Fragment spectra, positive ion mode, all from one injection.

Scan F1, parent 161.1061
95.047:178 95.084:999[C7H11+ loss of C3H2N2] 96.087:216 97.064:226 103.054:272[C8H7+ loss of C2H6N2] 105.043:301[C6H5N2+ loss of C4H8] 105.068:583[C8H9+ loss of C2H4N2] 107.084:301[C8H11+ loss of C2H2N2] 109.099:555 110.104:119 112.111:157 115.053:775[C9H7+ loss of CH6N2] 116.055:111 117.069:287[C9H9+ loss of CH4N2] 119.085:277[C9H11+ loss of CH2N2] 121.100:200[C9H13+ loss of CN2] 127.053:149 130.065:200[C9H8N+ loss of CH5N] 132.076:121 143.071:757 144.080:809[C10H10N+ loss of NH3] 155.061:139
Interpretation: C10H13N2+; most likely C10H12N2 as [M+H]+. No structure assigned. Confidence 1.00. Retention time: 4.9 min.
Structure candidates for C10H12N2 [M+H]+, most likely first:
48% Tryptamine, NCCc1c[nH]c2ccccc12
52% other

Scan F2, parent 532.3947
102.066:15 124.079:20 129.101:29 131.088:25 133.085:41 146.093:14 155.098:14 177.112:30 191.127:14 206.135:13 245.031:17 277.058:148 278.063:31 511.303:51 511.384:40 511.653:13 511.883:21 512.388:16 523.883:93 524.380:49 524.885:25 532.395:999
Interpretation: Not annotated. Retention time: 7.8 min.

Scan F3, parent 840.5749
196.133:59[C11H18NO2+] 199.180:81[C11H23N2O+] 227.175:124 267.170:730 268.173:105 285.180:308 286.183:53 298.212:49 370.269:157 398.264:999 399.267:180 414.239:231 415.241:54 511.349:774 512.352:231 527.323:212 528.324:66 624.432:357 625.436:135 640.407:84[C33H58N3O9+] 737.515:136[C38H69N6O8+] 738.518:58
Interpretation: C42H78N7O10+; most likely C42H77N7O10 as [M+H]+. No structure assigned. Confidence 0.99. Retention time: 9.7 min.

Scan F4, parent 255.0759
129.101:19 140.048:58[C10H6N+] 153.044:16 167.060:249[C11H7N2+ loss of C3H4O3] 168.063:40 185.071:11 195.055:218[C12H7N2O+ loss of C2H4O2] 196.058:31 223.050:999[C13H7N2O2+ loss of CH4O] 224.053:135
Interpretation: C14H11N2O3+; most likely C14H10N2O3 as [M+H]+. No structure assigned. Confidence 0.98. Retention time: 6.1 min.
Structure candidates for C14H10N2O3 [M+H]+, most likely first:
7% methyl 2-hydroxyphenazine-1-carboxylate, COC(=O)c1c(O)ccc2nc3ccccc3nc12
6% methyl 6-hydroxyphenazine-1-carboxylate, COC(=O)c1cccc2nc3c(O)cccc3nc12 (in silico)
87% other

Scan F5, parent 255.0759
140.048:63[C10H6N+] 153.044:15 167.060:229[C11H7N2+ loss of C3H4O3] 168.063:30 195.055:215[C12H7N2O+ loss of C2H4O2] 196.058:26 223.050:999[C13H7N2O2+ loss of CH4O] 224.053:135 225.056:14
Interpretation: C14H11N2O3+; most likely C14H10N2O3 as [M+H]+. No structure assigned. Confidence 0.98. Retention time: 7.9 min.
Structure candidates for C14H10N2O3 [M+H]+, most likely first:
7% methyl 2-hydroxyphenazine-1-carboxylate, COC(=O)c1c(O)ccc2nc3ccccc3nc12
6% methyl 6-hydroxyphenazine-1-carboxylate, COC(=O)c1cccc2nc3c(O)cccc3nc12 (in silico)
87% other

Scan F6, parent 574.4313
100.110:250[C6H14N+] 114.089:36 142.085:28 199.180:257[C11H23N2O+] 200.184:24 210.147:39 213.160:17 213.196:88[C12H25N2O+] 227.175:557 228.178:70 235.180:107[C14H23N2O+] 241.190:145 242.195:20 249.196:39 323.234:52[C23H31O+] 326.242:92 327.248:18 340.259:412 341.262:81 453.343:999 454.345:249 455.349:44
Interpretation: C32H56N5O4+; most likely C32H55N5O4 as [M+H]+. No structure assigned. Class: Carboxylic acids and derivatives. Confidence 0.94. Retention time: 7.7 min.
Structure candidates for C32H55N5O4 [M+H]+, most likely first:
13% CC(C)C(NC(=O)C(C(C)C)N(C)C)C(=O)N(C)C(C(=O)N(C)C(C(=O)NCCc1ccccc1)C(C)C)C(C)C (in silico)
12% Rhabdopeptide 2, CNC(C(=O)N(C)C(CC(C)C)C(=O)NC(C(=O)N(C)C(C(=O)NCCc1ccccc1)C(C)C)C(C)C)C(C)C
10% Rhabdopeptide 1, CNC(CC(C)C)C(=O)N(C)C(C(=O)NC(C(=O)N(C)C(C(=O)NCCc1ccccc1)C(C)C)C(C)C)C(C)C
8% CNC(CC(C)C)C(=O)NC(C(=O)N(C)C(C(=O)N(C)C(C(=O)NCCc1ccccc1)C(C)C)C(C)C)C(C)C
57% other

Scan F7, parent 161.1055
102.089:235 103.051:61 106.065:48[C7H8N+ loss of C3H5N] 115.054:164[C9H7+ loss of CH6N2] 115.974:101 116.048:208[C8H6N+ loss of C2H7N] 116.060:69 116.922:84 117.068:141[C9H9+ loss of CH4N2] 130.064:201[C9H8N+ loss of CH5N] 132.066:73 133.042:63 135.947:63 142.062:80 143.073:619 144.044:52 144.079:999[C10H10N+ loss of NH3] 155.056:90 156.063:84 158.060:69 158.154:86 158.972:59
Interpretation: Composition C10H13N2+; not identified further. Confidence 0.99. Retention time: 7.3 min.
Structure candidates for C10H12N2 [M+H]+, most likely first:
7% Anatabine, C1=CCC(c2cccnc2)NC1
5% Tryptamine, NCCc1c[nH]c2ccccc12
5% (5-methyl-1H-indol-3-yl)methanamine, Cc1ccc2[nH]cc(CN)c2c1
83% other

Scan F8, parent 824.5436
173.128:247 199.182:253 201.124:632 203.138:715[C9H19N2O3+] 227.174:781[C12H23N2O2+] 283.165:999 314.207:485 316.224:558 340.258:373 378.237:404 396.249:599 427.293:367 429.304:399 458.298:332 467.200:277 481.340:379 509.331:599 527.343:269 540.369:375 629.423:253 806.540:241 824.546:673[precursor]
Interpretation: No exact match. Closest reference: taxlllaid A, CC(C)CCCC(=O)NC1C(=O)NC(C)C(=O)NC(CC(C)C)C(=O)NC(CC(C)C)C(=O)NC(CC(C)C)C(=O)NC(CC(C)C)C(O)=NC(C)C(=O)OC1C ([M+H]+ 808.5543), shifted by +15.9949 (+O). (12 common, 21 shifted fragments) Ion C41H74N7O10+, neutral C41H73N7O10. Suggests an extra oxygen (hydroxylated or oxidized form). Treat the relationship as a lead only. Retention time: 10.3 min.

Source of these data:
Species: Xenorhabdus
Instrument: impact
Study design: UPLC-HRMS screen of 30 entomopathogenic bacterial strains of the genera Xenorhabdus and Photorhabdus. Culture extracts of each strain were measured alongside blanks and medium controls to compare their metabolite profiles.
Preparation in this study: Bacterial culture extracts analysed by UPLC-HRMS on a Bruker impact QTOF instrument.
Data set: Xenorhabdus Photorhabdus GoetheUni
Keywords: Xenorhabdus, Photorhabus
Accession: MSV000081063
